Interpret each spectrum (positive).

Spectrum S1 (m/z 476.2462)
data = {126.0221: (427, "C2H8NO3S+"), 155.0856: (79, "C12H11+"), 197.1328: (83, "C15H17+"), 209.1326: (1000, "C16H17+"), 210.1360: 187, 227.1430: (92, "C16H19O+"), 315.2104: (79, "C24H27+"), 333.2207: (223, "C24H29O+"), 351.2317: (184, "C24H31O2+"), 476.2469: (164, "C26H38NO5S+ precursor")}
Call: The ion is C26H38NO5S+. Confidence 0.95. RT = 3.6 min

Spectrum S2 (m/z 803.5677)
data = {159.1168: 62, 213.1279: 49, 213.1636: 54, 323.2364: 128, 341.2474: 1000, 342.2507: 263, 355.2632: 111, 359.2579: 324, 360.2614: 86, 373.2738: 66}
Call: Unknown. RT = 4.0 min

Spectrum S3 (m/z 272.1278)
data = {81.0701: (62, "C6H9+"), 95.0855: (57, "C7H11+"), 131.0858: (55, "C10H11+"), 145.1014: (74, "C11H13+"), 159.1171: (55, "C12H15+"), 213.1641: 46, 214.1004: (44, "C14H14O2+•"), 254.1175: (82, "C16H16NO2+"), 255.2145: 53, 272.1278: (1000, "C16H18NO3+ precursor")}
Call: Best ion formula, uncertain: C16H18NO3+. Confidence 0.68. RT = 3.9 min

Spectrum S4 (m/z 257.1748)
data = {57.0340: (184, "C3H5O+"), 95.0856: (162, "C7H11+"), 101.0598: (154, "C5H9O2+"), 119.0857: (234, "C9H11+"), 121.1013: (1000, "C9H13+"), 133.1013: (227, "C10H13+"), 175.1483: (988, "C13H19+"), 176.1516: 183, 211.1697: (142, "C13H23O2+"), 257.1742: (174, "C14H25O4+ precursor")}
Call: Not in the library, but it fragments like Dodecanedioic acid (O=C(O)CCCCCCCCCCC(=O)O) offset by +26.0157 = +C2H2. Ion C14H25O4+, neutral C14H24O4. The link is tentative. RT = 3.8 min

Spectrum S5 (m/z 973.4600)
data = {335.2364: (105, "C24H31O+"), 353.2474: (433, "C24H33O2+"), 354.2509: 72, 355.2628: (125, "C24H35O2+"), 371.2581: (1000, "C24H35O3+"), 372.2615: 195, 373.2729: (101, "C24H37O3+"), 389.2686: (56, "C24H37O4+")}
Call: The ion is C48H77O16S2+. This ion alone may not settle the call. Confidence 0.93. RT = 3.7 min

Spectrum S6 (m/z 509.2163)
data = {81.0700: (81, "C6H9+"), 100.0757: 79, 107.0855: (81, "C8H11+"), 109.1013: (103, "C8H13+"), 126.0221: 115, 411.2508: (1000, "C24H36NaO4+"), 412.2542: 311, 413.2650: (144, "C24H38NaO4+"), 429.2613: (523, "C24H38NaO5+"), 430.2647: 163}
Call: C24H38NaO8S+; most likely C24H38O8S as [M+Na]+. No structure assigned. Likely class: Steroids and steroid derivatives. Confidence 0.90. RT = 3.7 min.
Ranked candidates for C24H38O8S [M+Na]+: CC(CCC(=O)O)C1CCC2C3C(O)CC4CC(OS(=O)(=O)O)CCC4(C)C3CC(=O)C12C (in silico) 13% | CC(CCC(=O)O)C1CCC2C3C(OS(=O)(=O)O)CC4CC(=O)CCC4(C)C3CC(O)C12C 13% | CC(CCC(=O)O)C1CCC2C3C(=O)CC4CC(O)CCC4(C)C3CC(OS(=O)(=O)O)C12C (in silico) 3% | not listed 71%

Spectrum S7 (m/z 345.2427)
data = {107.0855: (398, "C8H11+"), 147.1170: (386, "C11H15+"), 159.1167: (479, "C12H15+"), 161.1325: (352, "C12H17+"), 201.0912: (582, "C13H13O2+"), 253.1948: (759, "C19H25+"), 283.1686: (838, "C19H23O2+"), 301.1802: (408, "C19H25O3+"), 327.2313: (1000, "C22H31O2+"), 329.1743: 590}
Call: The ion is C22H33O3+. Confidence 1.00. RT = 3.5 min

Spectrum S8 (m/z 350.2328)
data = {124.0759: 130, 126.0221: 89, 251.1792: (170, "C19H23+"), 269.1897: (330, "C19H25O+"), 270.1930: 83, 287.2000: (106, "C19H27O2+"), 297.1843: (1000, "C20H25O2+"), 298.1877: 269, 315.1953: (473, "C20H27O3+"), 316.1985: 117}
Call: C20H32NO4+; most likely C20H28O4 as [M+NH4]+. No structure assigned. Confidence 0.98. RT = 4.0 min.
Ranked candidates for C20H28O4 [M+NH4]+: CC(C)(O)c1ccc2c(c1)C(O)CC1C(C)(C(=O)O)CCCC21C 5% | C=C1C(O)CCC2(CO)CCC34C(=O)OC(CC3C)C3CC1C2C34 3% | 7beta,12alpha-Dihydroxykaurenolide, C=C1CC23CC1C(O)CC2C1(C)CCCC2(C)C(=O)OC(C21)C3O 3% | not listed 89%

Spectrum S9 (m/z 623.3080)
data = {86.0965: (217, "C5H12N+"), 138.0917: (282, "C8H12NO+"), 180.1045: 213, 299.1383: (812, "C17H19N2O3+"), 301.1536: (817, "C17H21N2O3+"), 305.1486: (269, "C16H21N2O4+"), 414.1783: 243, 468.2132: (1000, "C25H30N3O6+"), 469.2162: 352, 605.2961: (223, "C33H41N4O7+")}
Call: C33H43N4O8+; most likely C33H42N4O8 as [M+H]+. No structure assigned. Confidence 0.96. RT = 3.9 min

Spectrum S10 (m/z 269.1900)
data = {81.0701: (181, "C6H9+"), 95.0856: (297, "C7H11+"), 109.1013: (1000, "C8H13+"), 119.0857: (308, "C9H11+"), 145.1013: (234, "C11H13+"), 147.0806: (321, "C10H11O+"), 173.0963: (260, "C12H13O+"), 187.1120: (473, "C13H15O+"), 199.1120: (181, "C14H15O+"), 269.1898: (316, "C19H25O+ precursor")}
Call: The ion is C19H25O+. Confidence 1.00. Co-elutes with S8, which gives this ion as a fragment: possibly formed in the source. RT = 3.9 min

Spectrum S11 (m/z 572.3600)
data = {126.0221: 74, 136.0760: (546, "C8H10NO+"), 159.1169: (80, "C12H15+"), 161.1326: (75, "C12H17+"), 165.0548: (430, "C9H9O3+"), 182.0815: (1000, "C9H12NO3+"), 183.0849: 88, 319.2413: (71, "C24H31+"), 337.2524: (130, "C24H33O+"), 536.3396: (63, "C33H46NO5+")}
Call: C33H50NO7+; most likely C33H49NO7 as [M+H]+. No structure assigned. Likely class: Steroids and steroid derivatives. Confidence 0.98. RT = 3.8 min

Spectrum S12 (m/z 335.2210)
data = {173.1327: (180, "C13H17+"), 185.1327: (874, "C14H17+"), 186.1361: 147, 197.1327: 302, 231.1376: 205, 243.1377: 235, 253.1948: (388, "C19H25+"), 271.2051: (1000, "C19H27O+"), 272.2086: 251, 289.2151: (179, "C19H29O2+")}
Call: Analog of 7beta,18-Dihydroxykaurenolide (C=C1CC23CC1CCC2C1(C)CCCC2(CO)C(=O)OC(C21)C3O); mass difference +2.0157, +H2. So [M+H]+ of C20H30O4. The formula is firmer than the structure. RT = 3.8 min

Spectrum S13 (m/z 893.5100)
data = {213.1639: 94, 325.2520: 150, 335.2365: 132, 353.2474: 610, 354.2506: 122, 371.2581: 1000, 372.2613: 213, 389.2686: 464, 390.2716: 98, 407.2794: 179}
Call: Unassigned. RT = 3.7 min

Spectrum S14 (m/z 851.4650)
data = {70.0654: (615, "C4H8N+"), 86.0965: (406, "C5H12N+"), 120.0809: (593, "C8H10N+"), 141.1024: (410, "C7H13N2O+"), 169.0971: (1000, "C8H13N2O2+"), 234.1160: (148, "C16H14N2+•"), 245.1855: (168, "C12H25N2O3+"), 274.1183: (189, "C14H16N3O3+"), 282.1807: (261, "C14H24N3O3+"), 413.2760: 382}
Call: The ion is C43H63N8O10+. Confidence 0.90. RT = 3.5 min

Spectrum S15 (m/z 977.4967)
data = {159.1167: 37, 213.1637: (64, "C16H21+"), 241.1948: (41, "C18H25+"), 245.1532: 38, 319.2414: 36, 337.2519: (51, "C24H33O+"), 355.2629: (1000, "C24H35O2+"), 356.2662: 258, 373.2735: (761, "C24H37O3+"), 374.2769: 198}
Call: The ion is C48H81O16S2+. Confidence 1.00. RT = 3.8 min.
Ranked candidates for C24H40O8S [2M+H]+: Cholic acid 3-sulfate, CC(CCC(=O)O)C1CCC2C3C(O)CC4CC(OS(=O)(=O)O)CCC4(C)C3CC(O)C12C 13% | not listed 87%

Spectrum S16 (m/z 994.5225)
data = {213.1637: 38, 337.2519: (46, "C24H33O+"), 355.2629: (1000, "C24H35O2+"), 356.2663: 259, 373.2735: (860, "C24H37O3+"), 374.2769: 228, 391.2837: (45, "C24H39O4+"), 408.3107: (130, "C24H42NO4+"), 409.3143: 39}
Call: The ion is C48H84NO16S2+. This ion alone may not settle the call. Confidence 0.95. RT = 3.8 min

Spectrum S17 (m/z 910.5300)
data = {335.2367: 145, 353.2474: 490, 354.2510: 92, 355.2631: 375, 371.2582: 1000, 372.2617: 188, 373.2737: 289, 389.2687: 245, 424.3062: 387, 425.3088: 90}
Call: No annotation. RT = 3.7 min

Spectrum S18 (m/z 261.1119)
data = {81.0701: (56, "C6H9+"), 91.0542: (126, "C7H7+"), 119.0491: (58, "C8H7O+"), 123.0442: (575, "C7H7O2+"), 137.0600: (737, "C8H9O2+"), 138.0650: 76, 139.0756: (168, "C8H11O2+"), 151.0755: (1000, "C9H11O2+"), 152.0789: 121, 261.1118: (471, "C15H17O4+ precursor")}
Call: The ion is C15H17O4+. Confidence 1.00. RT = 3.5 min

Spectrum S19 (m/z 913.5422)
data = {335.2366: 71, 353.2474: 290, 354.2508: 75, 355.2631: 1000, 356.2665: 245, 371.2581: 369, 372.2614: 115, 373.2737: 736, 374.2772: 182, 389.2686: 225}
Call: Not annotated. RT = 3.7 min

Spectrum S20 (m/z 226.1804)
data = {81.0700: (206, "C6H9+"), 83.0856: (219, "C6H11+"), 95.0856: (226, "C7H11+"), 97.1012: (141, "C7H13+"), 107.0855: (191, "C8H11+"), 121.1028: 159, 163.1482: (231, "C12H19+"), 180.1748: (497, "C12H22N+"), 208.1697: 230, 226.1805: (1000, "C13H24NO2+ precursor")}
Call: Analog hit: FA 13:1;O2 | [M+H-H2O]+ | delta -0.9840 | +HN -O. Ion formula C13H24NO2+. The scaffold is a hypothesis. RT = 3.8 min

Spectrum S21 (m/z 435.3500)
data = {81.0700: (688, "C6H9+"), 95.0855: (430, "C7H11+"), 99.0805: (667, "C6H11O+"), 107.0857: (350, "C8H11+"), 109.1012: (506, "C8H13+"), 121.1012: (342, "C9H13+"), 127.1117: (337, "C8H15O+"), 159.1190: 377, 399.3265: (477, "C27H43O2+"), 417.3368: (1000, "C27H45O3+")}
Call: The ion is C27H47O4+. Confidence 1.00. RT = 3.9 min

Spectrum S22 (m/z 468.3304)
data = {60.0448: 299, 81.0700: (151, "C6H9+"), 147.1170: (158, "C11H15+"), 159.1168: (285, "C12H15+"), 161.1325: (194, "C12H17+"), 173.1326: (141, "C13H17+"), 337.2521: (207, "C24H33O+"), 355.2631: (1000, "C24H35O2+"), 356.2667: 305, 373.2737: (369, "C24H37O3+")}
Call: The ion is C26H46NO6+. Confidence 0.91. RT = 4.0 min

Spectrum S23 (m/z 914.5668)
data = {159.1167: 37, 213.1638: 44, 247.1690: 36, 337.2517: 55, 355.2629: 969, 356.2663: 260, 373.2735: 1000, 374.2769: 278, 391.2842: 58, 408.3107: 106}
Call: No confident match or formula. RT = 3.8 min

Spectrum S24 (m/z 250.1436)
data = {120.0809: 30, 176.1071: 66, 182.0498: 66, 189.1150: 39, 204.1386: (1000, "C13H18NO+"), 205.1419: 169, 232.1331: (380, "C14H18NO2+"), 233.1357: 78}
Call: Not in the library, but it fragments like Phenylacetic acid (O=C(O)Cc1ccccc1) offset by +113.0841 = +C6H11NO. Ion C14H20NO3+, neutral C14H19NO3. The scaffold is a hypothesis. RT = 3.7 min

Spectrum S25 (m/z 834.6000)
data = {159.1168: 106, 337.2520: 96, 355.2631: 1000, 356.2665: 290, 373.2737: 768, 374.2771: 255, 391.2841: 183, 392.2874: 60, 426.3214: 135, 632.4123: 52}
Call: No confident match or formula. RT = 4.1 min

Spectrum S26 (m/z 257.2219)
data = {81.0700: (110, "C6H9+"), 95.0855: (112, "C7H11+"), 109.1013: (61, "C8H13+"), 121.1014: (81, "C9H13+"), 131.0858: (57, "C10H11+"), 177.1639: (76, "C13H21+"), 194.1907: (181, "C13H24N+"), 213.1638: 125, 240.1957: (1000, "C14H26NO2+"), 241.1991: 210}
Call: Best ion formula, uncertain: C14H29N2O2+. Confidence 0.70. RT = 3.6 min.
Ranked candidates: 13-cyanotridecanoic acid, N#CCCCCCCCCCCCCC(=O)O as [M+NH4]+ 17% | tetradecanediamide, NC(=O)CCCCCCCCCCCCC(N)=O as [M+H]+ 15% | not listed 68%

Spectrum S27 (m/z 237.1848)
data = {67.0545: (57, "C5H7+"), 79.0544: (97, "C6H7+"), 81.0700: (61, "C6H9+"), 93.0699: (117, "C7H9+"), 95.0855: (52, "C7H11+"), 105.0336: (187, "C7H5O+"), 107.0856: (51, "C8H11+"), 163.0753: 172, 177.1639: (298, "C13H21+"), 237.1848: (1000, "C15H25O2+ precursor")}
Call: C15H25O2+; most likely C15H24O2 as [M+H]+. No structure assigned. Confidence 0.91. RT = 3.7 min.
Ranked candidates for C15H24O2 [M+H]+: 2-(3,5,7-trimethyl-1-adamantyl)acetic acid, CC12CC3(C)CC(C)(C1)CC(CC(=O)O)(C2)C3 6% | [4-(4-methylpent-3-enyl)cyclohex-3-en-1-yl]methyl acetate, CC(=O)OCC1CC=C(CCC=C(C)C)CC1 5% | 4E,7Z,10Z-Tridecatrienyl acetate, CCC=CCC=CCC=CCCCOC(C)=O 3% | not listed 86%

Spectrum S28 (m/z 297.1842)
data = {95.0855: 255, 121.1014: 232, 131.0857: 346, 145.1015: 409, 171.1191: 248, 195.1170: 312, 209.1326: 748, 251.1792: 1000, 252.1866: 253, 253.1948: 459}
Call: No annotation. RT = 3.6 min

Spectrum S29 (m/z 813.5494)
data = {213.1640: (123, "C16H21+"), 325.2521: (159, "C23H33O+"), 335.2362: (137, "C24H31O+"), 353.2474: (695, "C24H33O2+"), 354.2509: 173, 371.2580: (1000, "C24H35O3+"), 372.2609: 232, 389.2686: (660, "C24H37O4+"), 390.2719: 175, 407.2793: (248, "C24H39O5+")}
Call: The ion is C48H77O10+. Confidence 1.00. RT = 3.7 min

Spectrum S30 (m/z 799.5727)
data = {107.0855: (82, "C8H11+"), 147.1169: (72, "C11H15+"), 159.1167: (78, "C12H15+"), 213.1638: (78, "C16H21+"), 247.1688: (116, "C16H23O2+"), 261.1842: (118, "C17H25O2+"), 355.2629: (838, "C24H35O2+"), 356.2662: 221, 373.2735: (1000, "C24H37O3+"), 374.2769: 270}
Call: The ion is C48H79O9+. This ion alone may not settle the call. Confidence 0.92. RT = 3.8 min

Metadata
Organism: Mus musculus
Instrument: Q Exactive
Sample metadata: method: RPLC positive mode Q Exactive; health: healthy; treatment: air (control); genotype: Ldlr knockout; material: feces; time: age 14 weeks; medium: high-fat diet
Project: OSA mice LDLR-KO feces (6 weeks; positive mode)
